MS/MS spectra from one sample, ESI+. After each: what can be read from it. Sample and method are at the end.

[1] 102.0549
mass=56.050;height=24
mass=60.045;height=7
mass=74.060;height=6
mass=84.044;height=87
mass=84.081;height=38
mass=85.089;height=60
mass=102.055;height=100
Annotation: The ion is C4H8NO2+. May be an in-source fragment. Elutes at 2.6 min.
Peak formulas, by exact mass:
- 102.055 = C4H8NO2+ (precursor)
- 84.044 = C4H6NO+ (loss of H2O)
- 74.060 = C3H8NO+ (loss of CO)
- 60.045 = C2H6NO+ (loss of C2H2O)
- 56.050 = C3H6N+ (loss of CH2O2)

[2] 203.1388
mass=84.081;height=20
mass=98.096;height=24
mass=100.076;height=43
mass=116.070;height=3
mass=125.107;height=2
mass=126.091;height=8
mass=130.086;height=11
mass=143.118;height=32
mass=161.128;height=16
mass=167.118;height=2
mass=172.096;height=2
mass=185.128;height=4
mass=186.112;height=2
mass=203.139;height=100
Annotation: The ion is C9H19N2O3+. Likely class: Carboxylic acids and derivatives. Elutes at 2.6 min.
Peak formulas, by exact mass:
- 203.139 = C9H19N2O3+ (precursor)
- 186.112 = C9H16NO3+ (loss of NH3)
- 185.128 = C9H17N2O2+ (loss of H2O)
- 172.096 = C8H14NO3+ (loss of CH5N)
- 167.118 = C9H15N2O+ (loss of 2 H2O)
- 161.128 = C7H17N2O2+ (loss of C2H2O)
- 143.118 = C7H15N2O+ (loss of C2H4O2)
- 130.086 = C6H12NO2+ (loss of C3H7NO)
- 126.091 = C7H12NO+ (loss of C2H7NO2)
- 125.107 = C7H13N2+ (loss of C2H6O3)
- 116.070 = C5H10NO2+ (loss of C4H9NO)
- 100.076 = C5H10NO+
- 98.096 = C6H12N+
- 84.081 = C5H10N+

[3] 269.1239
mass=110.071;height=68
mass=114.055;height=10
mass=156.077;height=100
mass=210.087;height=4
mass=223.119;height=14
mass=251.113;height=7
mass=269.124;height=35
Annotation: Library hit: N-Acetyl-L-carnosine; C11H16N4O4; [M+H]+; CC(=O)NCCC(=O)NC(Cc1cnc[nH]1)C(=O)O. Elutes at 2.7 min.
Peak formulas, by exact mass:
- 269.124 = C11H17N4O4+ (precursor)
- 251.113 = C11H15N4O3+ (loss of H2O)
- 223.119 = C10H15N4O2+ (loss of CH2O2)
- 210.087 = C9H12N3O3+ (*CCC(=O)NC(Cc1cnc[nH]1)C(=O)O)
- 156.077 = C6H10N3O2+ (*NC(Cc1cnc[nH]1)C(=O)O)
- 114.055 = C5H8NO2+ (*C(=O)CCNC(C)=O)
- 110.071 = C5H8N3+ histidine immonium

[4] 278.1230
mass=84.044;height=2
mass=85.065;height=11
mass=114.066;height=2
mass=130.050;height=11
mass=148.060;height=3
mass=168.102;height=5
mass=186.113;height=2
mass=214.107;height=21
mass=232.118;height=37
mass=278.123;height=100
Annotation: Ion C11H20NO7+, likely [M+H]+ of C11H19NO7; structure open. Likely class: Carboxylic acids and derivatives. Elutes at 2.7 min.
Peak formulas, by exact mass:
- 278.123 = C11H20NO7+ (precursor)
- 232.118 = C10H18NO5+ (loss of CH2O2)
- 214.107 = C10H16NO4+ (loss of CH2O2 + H2O)
- 186.113 = C9H16NO3+ (loss of C2H4O4)
- 168.102 = C9H14NO2+
- 148.060 = C5H10NO4+
- 130.050 = C5H8NO3+
- 85.065 = C5H9O+
- 84.044 = C4H6NO+

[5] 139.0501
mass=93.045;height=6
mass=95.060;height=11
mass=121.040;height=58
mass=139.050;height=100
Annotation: Putatively Urocanic acid (C6H6N2O2, [M+H]+): O=C(O)C=Cc1c[nH]cn1 Regioisomers cannot be ruled out by MS2. (Organoheterocyclic compounds / Azoles). Elutes at 2.7 min.
Peak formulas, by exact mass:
- 139.050 = C6H7N2O2+ (precursor)
- 121.040 = C6H5N2O+ (loss of H2O)
- 95.060 = C5H7N2+ (loss of CO2)
- 93.045 = C5H5N2+ (loss of CH2O2)

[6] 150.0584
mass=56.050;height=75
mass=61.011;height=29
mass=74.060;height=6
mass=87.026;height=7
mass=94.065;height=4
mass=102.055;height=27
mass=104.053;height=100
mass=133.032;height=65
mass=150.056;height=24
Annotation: Neutral formula C5H11NO2S ([M+H]+); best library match Methionine, SMILES S(C)CCC(N)C(=O)O. No standard was run, so an isomer is possible. Belongs to Organic acids and derivatives / Carboxylic acids and derivatives. Elutes at 2.7 min.
Peak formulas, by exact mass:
- 133.032 = C5H9O2S+ (loss of NH3)
- 104.053 = C4H10NS+ (loss of CH2O2)
- 102.055 = C4H8NO2+ (loss of CH4S)
- 87.026 = C4H7S+ (loss of CH5NO2)
- 74.060 = C3H8NO+ (loss of C2H4OS)
- 61.011 = C2H5S+ (loss of C3H7NO2)
- 56.050 = C3H6N+ (loss of C2H6O2S)

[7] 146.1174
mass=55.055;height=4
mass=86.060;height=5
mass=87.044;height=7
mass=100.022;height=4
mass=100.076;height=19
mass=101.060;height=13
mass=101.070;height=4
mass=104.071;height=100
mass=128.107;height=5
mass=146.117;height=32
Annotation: The ion is C7H16NO2+. Elutes at 2.7 min.
Peak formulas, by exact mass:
- 146.117 = C7H16NO2+ (precursor)
- 128.107 = C7H14NO+ (loss of H2O)
- 104.071 = C4H10NO2+ (loss of C3H6)
- 101.060 = C5H9O2+ (loss of C2H7N)
- 100.076 = C5H10NO+ (loss of C2H6O)
- 87.044 = C4H7O2+ (loss of C3H9N)
- 86.060 = C4H8NO+ (loss of C3H8O)
- 55.055 = C4H7+ (loss of C3H9NO2)

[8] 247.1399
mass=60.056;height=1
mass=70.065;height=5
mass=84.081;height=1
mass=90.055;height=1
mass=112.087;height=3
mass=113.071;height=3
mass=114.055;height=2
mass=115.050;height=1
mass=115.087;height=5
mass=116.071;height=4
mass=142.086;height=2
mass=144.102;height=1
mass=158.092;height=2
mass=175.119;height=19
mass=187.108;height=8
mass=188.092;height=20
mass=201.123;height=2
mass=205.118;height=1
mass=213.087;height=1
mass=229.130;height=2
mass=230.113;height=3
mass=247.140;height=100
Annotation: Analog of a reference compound (CCC(=O)NC(CCCN=C(N)N)C(=O)O); mass difference +15.9949, +O. Formula C9H18N4O4, [M+H]+. Suggests an extra oxygen (hydroxylated or oxidized form). The scaffold is a hypothesis. Elutes at 2.7 min.
Peak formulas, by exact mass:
- 247.140 = C9H19N4O4+ (precursor)
- 230.113 = C9H16N3O4+ (loss of NH3)
- 229.130 = C9H17N4O3+ (loss of H2O)
- 205.118 = C8H17N2O4+ (loss of CH2N2)
- 188.092 = C8H14NO4+ (loss of CH5N3)
- 187.108 = C8H15N2O3+ (loss of CH4N2O)
- 175.119 = C6H15N4O2+ (loss of C3H4O2)
- 158.092 = C6H12N3O2+ (loss of C3H7NO2)
- 144.102 = C7H14NO2+
- 142.086 = C7H12NO2+
- 116.071 = C5H10NO2+
- 115.087 = C5H11N2O+
- 113.071 = C5H9N2O+
- 112.087 = C5H10N3+
- 90.055 = C3H8NO2+
- 70.065 = C4H8N+

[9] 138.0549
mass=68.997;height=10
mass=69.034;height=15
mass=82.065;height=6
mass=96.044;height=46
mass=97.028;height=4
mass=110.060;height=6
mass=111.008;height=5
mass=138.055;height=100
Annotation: The ion is C7H8NO2+. Elutes at 2.8 min.
Peak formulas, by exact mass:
- 138.055 = C7H8NO2+ (precursor)
- 110.060 = C6H8NO+ (loss of CO)
- 97.028 = C5H5O2+ (loss of C2H3N)
- 96.044 = C5H6NO+ (loss of C2H2O)
- 82.065 = C5H8N+ (loss of C2O2)
- 69.034 = C4H5O+ (loss of C3H3NO)
- 68.997 = C3HO2+ (loss of C4H7N)

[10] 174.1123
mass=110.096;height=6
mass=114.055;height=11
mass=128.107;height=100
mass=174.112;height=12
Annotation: The ion is C8H16NO3+. Likely class: Carboxylic acids and derivatives. Elutes at 2.9 min.
Peak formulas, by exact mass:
- 174.112 = C8H16NO3+ (precursor)
- 128.107 = C7H14NO+ (loss of CH2O2)
- 114.055 = C5H8NO2+ (loss of C3H8O)
- 110.096 = C7H12N+ (loss of CH2O2 + H2O)
Candidates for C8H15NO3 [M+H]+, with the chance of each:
- 0.14 CC(C)CC(NCC=O)C(=O)O (in silico)
- 0.86 other

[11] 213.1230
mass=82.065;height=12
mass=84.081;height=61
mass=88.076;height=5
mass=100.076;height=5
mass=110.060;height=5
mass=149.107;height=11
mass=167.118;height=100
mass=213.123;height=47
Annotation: Ion C10H17N2O3+, likely [M+H]+ of C10H16N2O3; structure open. Likely class: Carboxylic acids and derivatives. Elutes at 2.9 min.
Peak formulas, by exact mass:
- 213.123 = C10H17N2O3+ (precursor)
- 167.118 = C9H15N2O+ (loss of CH2O2)
- 149.107 = C9H13N2+ (loss of CH2O2 + H2O)
- 110.060 = C6H8NO+
- 100.076 = C5H10NO+
- 88.076 = C4H10NO+
- 84.081 = C5H10N+
- 82.065 = C5H8N+

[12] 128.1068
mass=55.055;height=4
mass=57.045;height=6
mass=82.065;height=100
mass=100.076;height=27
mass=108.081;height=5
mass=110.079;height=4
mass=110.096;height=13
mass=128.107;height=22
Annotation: The ion is C7H14NO+. Elutes at 2.9 min.
Peak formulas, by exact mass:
- 128.107 = C7H14NO+ (precursor)
- 110.096 = C7H12N+ (loss of H2O)
- 100.076 = C5H10NO+ (loss of C2H4)
- 82.065 = C5H8N+ (loss of C2H6O)
- 55.055 = C4H7+ (loss of C3H7NO)

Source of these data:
Organism: Homo sapiens
Run details: method: LC-MS/MS positive, data-dependent MS2 setting IE1; material: urine; treatment: nonsmokers
Project: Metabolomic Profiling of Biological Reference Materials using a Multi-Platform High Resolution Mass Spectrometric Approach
Keywords: Metabolomics, Biofluid
